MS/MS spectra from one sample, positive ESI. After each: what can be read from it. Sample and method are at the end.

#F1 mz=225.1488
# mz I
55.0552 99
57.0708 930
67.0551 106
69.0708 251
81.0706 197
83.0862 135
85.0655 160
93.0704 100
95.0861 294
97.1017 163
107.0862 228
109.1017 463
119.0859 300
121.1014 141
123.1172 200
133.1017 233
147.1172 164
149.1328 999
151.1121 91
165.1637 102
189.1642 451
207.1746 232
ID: Composition C13H21O3+; not identified further. (p = 1.00). Retention time: 937 s.
Peak formulas, by exact mass: m/z 151.1121 C10H15O+ (loss of C3H6O2) | m/z 149.1328 C11H17+ (loss of C2H4O3) | m/z 147.1172 C11H15+ (loss of C2H6O3) | m/z 133.1017 C10H13+ (loss of C3H8O3) | m/z 123.1172 C9H15+ | m/z 121.1014 C9H13+ | m/z 119.0859 C9H11+ | m/z 109.1017 C8H13+ | m/z 107.0862 C8H11+ | m/z 97.1017 C7H13+ | m/z 95.0861 C7H11+ | m/z 93.0704 C7H9+ | m/z 85.0655 C5H9O+ | m/z 83.0862 C6H11+ | m/z 81.0706 C6H9+ | m/z 69.0708 C5H9+ | m/z 67.0551 C5H7+ | m/z 57.0708 C4H9+ | m/z 55.0552 C4H7+

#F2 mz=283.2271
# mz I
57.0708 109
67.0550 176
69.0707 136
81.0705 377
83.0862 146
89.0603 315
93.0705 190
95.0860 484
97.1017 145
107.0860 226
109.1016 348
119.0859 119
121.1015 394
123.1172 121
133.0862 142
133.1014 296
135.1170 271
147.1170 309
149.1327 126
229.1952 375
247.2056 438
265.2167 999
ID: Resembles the [M+H-H2O]+ spectrum of FA 18:2;O3 (m/z 311.2217); the precursor differs by -CO. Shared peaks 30, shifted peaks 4. That gives C17H31O3+. The link is tentative. Retention time: 937 s.
Peak formulas, by exact mass: m/z 265.2167 C17H29O2+ (loss of H2O) | m/z 247.2056 C17H27O+ (loss of 2 H2O) | m/z 229.1952 C17H25+ (loss of 3 H2O) | m/z 149.1327 C11H17+ | m/z 147.1170 C11H15+ | m/z 135.1170 C10H15+ | m/z 133.1014 C10H13+ | m/z 123.1172 C9H15+ | m/z 121.1015 C9H13+ | m/z 119.0859 C9H11+ | m/z 109.1016 C8H13+ | m/z 107.0860 C8H11+ | m/z 97.1017 C7H13+ | m/z 95.0860 C7H11+ | m/z 93.0705 C7H9+ | m/z 83.0862 C6H11+ | m/z 81.0705 C6H9+ | m/z 69.0707 C5H9+ | m/z 67.0550 C5H7+

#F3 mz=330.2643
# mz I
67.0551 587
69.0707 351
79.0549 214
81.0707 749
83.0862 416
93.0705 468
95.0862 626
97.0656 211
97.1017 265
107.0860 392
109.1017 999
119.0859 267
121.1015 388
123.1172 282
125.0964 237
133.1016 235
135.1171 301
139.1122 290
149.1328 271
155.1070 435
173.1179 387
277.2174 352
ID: Likely formula C18H32O4 ([M+NH4]+, ion C18H36NO4+). (p = 0.98). Retention time: 939 s.
Peak formulas, by exact mass: m/z 277.2174 C18H29O2+ (loss of 2 H2O + NH3) | m/z 173.1179 C9H17O3+ | m/z 155.1070 C9H15O2+ | m/z 149.1328 C11H17+ | m/z 139.1122 C9H15O+ | m/z 135.1171 C10H15+ | m/z 133.1016 C10H13+ | m/z 125.0964 C8H13O+ | m/z 123.1172 C9H15+ | m/z 121.1015 C9H13+ | m/z 119.0859 C9H11+ | m/z 109.1017 C8H13+ | m/z 107.0860 C8H11+ | m/z 97.1017 C7H13+ | m/z 97.0656 C6H9O+ | m/z 95.0862 C7H11+ | m/z 93.0705 C7H9+ | m/z 83.0862 C6H11+ | m/z 81.0707 C6H9+ | m/z 79.0549 C6H7+ | m/z 69.0707 C5H9+ | m/z 67.0551 C5H7+

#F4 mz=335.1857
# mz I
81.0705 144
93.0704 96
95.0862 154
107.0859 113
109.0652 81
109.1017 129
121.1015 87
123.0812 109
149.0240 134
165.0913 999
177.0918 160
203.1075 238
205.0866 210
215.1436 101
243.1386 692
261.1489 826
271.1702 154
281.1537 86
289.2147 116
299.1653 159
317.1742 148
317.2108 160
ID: Composition C19H27O5+; not identified further. Likely class: Benzopyrans. (p = 0.99). Retention time: 942 s.
Peak formulas, by exact mass: m/z 317.1742 C19H25O4+ (loss of H2O) | m/z 299.1653 C19H23O3+ (loss of 2 H2O) | m/z 281.1537 C19H21O2+ (loss of 3 H2O) | m/z 271.1702 C18H23O2+ (loss of CH2O2 + H2O) | m/z 261.1489 C16H21O3+ (loss of C3H6O2) | m/z 243.1386 C16H19O2+ (loss of C3H8O3) | m/z 215.1436 C15H19O+ | m/z 205.0866 C12H13O3+ | m/z 203.1075 C13H15O2+ | m/z 177.0918 C11H13O2+ | m/z 165.0913 C10H13O2+ | m/z 149.0240 C8H5O3+ | m/z 123.0812 C8H11O+ | m/z 121.1015 C9H13+ | m/z 109.1017 C8H13+ | m/z 109.0652 C7H9O+ | m/z 107.0859 C8H11+ | m/z 95.0862 C7H11+ | m/z 93.0704 C7H9+ | m/z 81.0705 C6H9+

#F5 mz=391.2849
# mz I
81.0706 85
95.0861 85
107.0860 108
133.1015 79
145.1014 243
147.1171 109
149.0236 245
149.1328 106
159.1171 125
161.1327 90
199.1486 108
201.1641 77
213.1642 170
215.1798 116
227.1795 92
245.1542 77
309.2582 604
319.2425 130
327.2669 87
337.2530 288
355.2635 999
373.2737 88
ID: Neutral formula C24H38O4 ([M+H]+); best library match 12-Ketolithocholic acid, SMILES CC(CCC(=O)O)C1CCC2C3CCC4CC(O)CCC4(C)C3CC(=O)C12C. Regioisomers cannot be ruled out by MS2. Compound class: Steroids and steroid derivatives. Retention time: 942 s.
Peak formulas, by exact mass: m/z 373.2737 C24H37O3+ (loss of H2O) | m/z 355.2635 C24H35O2+ (loss of 2 H2O) | m/z 337.2530 C24H33O+ (loss of 3 H2O) | m/z 319.2425 C24H31+ (loss of H8O4) | m/z 309.2582 C23H33+ (loss of CH6O4) | m/z 245.1542 C16H21O2+ | m/z 227.1795 C17H23+ | m/z 215.1798 C16H23+ | m/z 213.1642 C16H21+ | m/z 201.1641 C15H21+ | m/z 199.1486 C15H19+ | m/z 161.1327 C12H17+ | m/z 159.1171 C12H15+ | m/z 149.1328 C11H17+ | m/z 147.1171 C11H15+ | m/z 145.1014 C11H13+ | m/z 133.1015 C10H13+ | m/z 107.0860 C8H11+ | m/z 95.0861 C7H11+ | m/z 81.0706 C6H9+

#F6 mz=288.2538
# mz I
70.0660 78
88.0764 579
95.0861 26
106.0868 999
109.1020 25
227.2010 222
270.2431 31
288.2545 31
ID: Neutral formula C16H33NO3 ([M+H]+); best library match Lauryl diethanolamide, SMILES CCCCCCCCCCCC(=O)N(CCO)CCO. Chain, branch and double-bond positions are not determined. Class: Fatty Acyls. Retention time: 943 s.
Peak formulas, by exact mass: m/z 288.2545 C16H34NO3+ precursor | m/z 270.2431 C16H32NO2+ (loss of H2O) | m/z 227.2010 C14H27O2+ (loss of C2H7NO) | m/z 109.1020 C8H13+ | m/z 106.0868 C4H12NO2+ | m/z 95.0861 C7H11+ | m/z 88.0764 C4H10NO+ | m/z 70.0660 C4H8N+

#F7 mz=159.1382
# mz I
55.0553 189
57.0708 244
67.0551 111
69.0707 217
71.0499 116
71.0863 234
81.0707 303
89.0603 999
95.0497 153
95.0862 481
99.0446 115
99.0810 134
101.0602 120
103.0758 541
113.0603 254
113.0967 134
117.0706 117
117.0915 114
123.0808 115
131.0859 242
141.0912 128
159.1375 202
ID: Likely formula C9H18O2 ([M+H]+, ion C9H19O2+). (p = 0.98). Retention time: 943 s.
Peak formulas, by exact mass: m/z 159.1375 C9H19O2+ precursor | m/z 117.0915 C6H13O2+ (loss of C3H6) | m/z 113.0967 C7H13O+ (loss of C2H6O) | m/z 103.0758 C5H11O2+ (loss of C4H8) | m/z 101.0602 C5H9O2+ (loss of C4H10) | m/z 99.0810 C6H11O+ (loss of C3H8O) | m/z 95.0862 C7H11+ (loss of C2H8O2) | m/z 81.0707 C6H9+ (loss of C3H10O2) | m/z 71.0863 C5H11+ (loss of C4H8O2) | m/z 71.0499 C4H7O+ (loss of C5H12O) | m/z 69.0707 C5H9+ (loss of C4H10O2) | m/z 67.0551 C5H7+ (loss of C4H12O2) | m/z 57.0708 C4H9+ | m/z 55.0553 C4H7+
Ranked candidates for C9H18O2 [M+H]+: Perlargonic acid, CCCCCCCCC(=O)O, p=0.15 | 7-methyloctanoic acid, CC(C)CCCCCC(=O)O, p=0.14 | 6-methyloctanoic acid, CCC(C)CCCCC(=O)O, p=0.08 | 4-Methyl-octanoic Acid, CCCCC(C)CCC(=O)O, p=0.07 | other, p=0.56

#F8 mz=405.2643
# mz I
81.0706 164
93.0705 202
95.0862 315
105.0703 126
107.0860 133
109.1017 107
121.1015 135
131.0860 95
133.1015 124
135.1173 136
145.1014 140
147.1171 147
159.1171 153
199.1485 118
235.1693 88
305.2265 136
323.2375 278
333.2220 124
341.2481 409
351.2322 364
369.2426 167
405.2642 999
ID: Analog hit: a known compound | CC(CCC(=O)O)C1CCC2C3C(=O)C(O)C4CC(O)CCC4(C)C3CCC12C | [M+H]+ | delta -2.0157 | -H2. 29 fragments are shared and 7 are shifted. Ion C24H37O5+, neutral C24H36O5. Treat the relationship as a lead only. Retention time: 946 s.
Peak formulas, by exact mass: m/z 405.2642 C24H37O5+ precursor | m/z 369.2426 C24H33O3+ (loss of 2 H2O) | m/z 351.2322 C24H31O2+ (loss of 3 H2O) | m/z 341.2481 C23H33O2+ (loss of CH2O2 + H2O) | m/z 333.2220 C24H29O+ (loss of H8O4) | m/z 323.2375 C23H31O+ (loss of CH6O4) | m/z 305.2265 C23H29+ | m/z 199.1485 C15H19+ | m/z 159.1171 C12H15+ | m/z 147.1171 C11H15+ | m/z 145.1014 C11H13+ | m/z 135.1173 C10H15+ | m/z 133.1015 C10H13+ | m/z 131.0860 C10H11+ | m/z 121.1015 C9H13+ | m/z 109.1017 C8H13+ | m/z 107.0860 C8H11+ | m/z 105.0703 C8H9+ | m/z 95.0862 C7H11+ | m/z 93.0705 C7H9+ | m/z 81.0706 C6H9+

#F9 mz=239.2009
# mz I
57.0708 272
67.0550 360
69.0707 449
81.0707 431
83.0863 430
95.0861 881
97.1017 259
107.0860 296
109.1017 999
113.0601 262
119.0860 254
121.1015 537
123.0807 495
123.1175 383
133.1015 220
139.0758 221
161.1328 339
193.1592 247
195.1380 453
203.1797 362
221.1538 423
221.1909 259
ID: Composition C15H27O2+; not identified further. (p = 1.00). Retention time: 947 s.
Peak formulas, by exact mass: m/z 221.1909 C15H25O+ (loss of H2O) | m/z 203.1797 C15H23+ (loss of 2 H2O) | m/z 195.1380 C12H19O2+ (loss of C3H8) | m/z 193.1592 C13H21O+ (loss of C2H6O) | m/z 161.1328 C12H17+ (loss of C3H10O2) | m/z 139.0758 C8H11O2+ | m/z 123.1175 C9H15+ | m/z 123.0807 C8H11O+ | m/z 121.1015 C9H13+ | m/z 119.0860 C9H11+ | m/z 113.0601 C6H9O2+ | m/z 109.1017 C8H13+ | m/z 107.0860 C8H11+ | m/z 97.1017 C7H13+ | m/z 95.0861 C7H11+ | m/z 83.0863 C6H11+ | m/z 81.0707 C6H9+ | m/z 69.0707 C5H9+ | m/z 67.0550 C5H7+ | m/z 57.0708 C4H9+

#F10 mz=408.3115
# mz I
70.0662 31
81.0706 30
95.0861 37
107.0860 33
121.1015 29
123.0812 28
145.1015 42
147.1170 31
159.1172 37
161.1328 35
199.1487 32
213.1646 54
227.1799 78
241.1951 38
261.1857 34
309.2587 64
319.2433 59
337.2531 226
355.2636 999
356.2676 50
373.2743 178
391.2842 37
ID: Composition C24H42NO4+; not identified further. Likely class: Steroids and steroid derivatives. (p = 1.00). Retention time: 947 s.
Peak formulas, by exact mass: m/z 373.2743 C24H37O3+ (loss of H2O + NH3) | m/z 355.2636 C24H35O2+ (loss of 2 H2O + NH3) | m/z 337.2531 C24H33O+ (loss of H9NO3) | m/z 319.2433 C24H31+ (loss of H11NO4) | m/z 309.2587 C23H33+ (loss of CH9NO4) | m/z 213.1646 C16H21+ | m/z 145.1015 C11H13+

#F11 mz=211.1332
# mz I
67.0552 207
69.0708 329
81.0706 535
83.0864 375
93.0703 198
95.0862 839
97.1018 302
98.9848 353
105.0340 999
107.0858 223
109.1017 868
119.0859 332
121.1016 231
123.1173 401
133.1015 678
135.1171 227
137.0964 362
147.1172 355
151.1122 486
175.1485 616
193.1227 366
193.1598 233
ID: Likely formula C12H18O3 ([M+H]+, ion C12H19O3+). (p = 0.80). Retention time: 948 s.
Peak formulas, by exact mass: m/z 193.1227 C12H17O2+ (loss of H2O) | m/z 151.1122 C10H15O+ (loss of C2H4O2) | m/z 147.1172 C11H15+ (loss of CH2O2 + H2O) | m/z 137.0964 C9H13O+ (loss of C3H6O2) | m/z 135.1171 C10H15+ (loss of C2H4O3) | m/z 133.1015 C10H13+ (loss of C2H6O3) | m/z 123.1173 C9H15+ (loss of C3H4O3) | m/z 121.1016 C9H13+ (loss of C3H6O3) | m/z 119.0859 C9H11+ (loss of C3H8O3) | m/z 109.1017 C8H13+ | m/z 107.0858 C8H11+ | m/z 105.0340 C7H5O+ | m/z 97.1018 C7H13+ | m/z 95.0862 C7H11+ | m/z 93.0703 C7H9+ | m/z 83.0864 C6H11+ | m/z 81.0706 C6H9+ | m/z 69.0708 C5H9+ | m/z 67.0552 C5H7+

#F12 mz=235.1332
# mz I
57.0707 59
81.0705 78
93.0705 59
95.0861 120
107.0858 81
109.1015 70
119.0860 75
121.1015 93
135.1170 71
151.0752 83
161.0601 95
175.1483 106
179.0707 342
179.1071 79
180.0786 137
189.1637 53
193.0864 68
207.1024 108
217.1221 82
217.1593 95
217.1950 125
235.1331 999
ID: Composition C14H19O3+; not identified further. (p = 1.00). Retention time: 949 s.
Peak formulas, by exact mass: m/z 235.1331 C14H19O3+ precursor | m/z 217.1221 C14H17O2+ (loss of H2O) | m/z 207.1024 C12H15O3+ (loss of C2H4) | m/z 193.0864 C11H13O3+ (loss of C3H6) | m/z 180.0786 C10H12O3+• | m/z 179.1071 C11H15O2+ (loss of C3H4O) | m/z 179.0707 C10H11O3+ (loss of C4H8) | m/z 161.0601 C10H9O2+ (loss of C4H10O) | m/z 151.0752 C9H11O2+ (loss of C5H8O) | m/z 135.1170 C10H15+ | m/z 121.1015 C9H13+ | m/z 119.0860 C9H11+ | m/z 109.1015 C8H13+ | m/z 107.0858 C8H11+ | m/z 95.0861 C7H11+ | m/z 93.0705 C7H9+ | m/z 81.0705 C6H9+ | m/z 57.0707 C4H9+

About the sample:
Species: Mus musculus
Acquired on: Q-Exactive
Study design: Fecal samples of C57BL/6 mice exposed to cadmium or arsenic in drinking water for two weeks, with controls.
This injection: method: nanoLC Q-Exactive positive DDA; strain: C57BL/6; time: 2 weeks exposure; material: feces; medium: drinking water
Dataset: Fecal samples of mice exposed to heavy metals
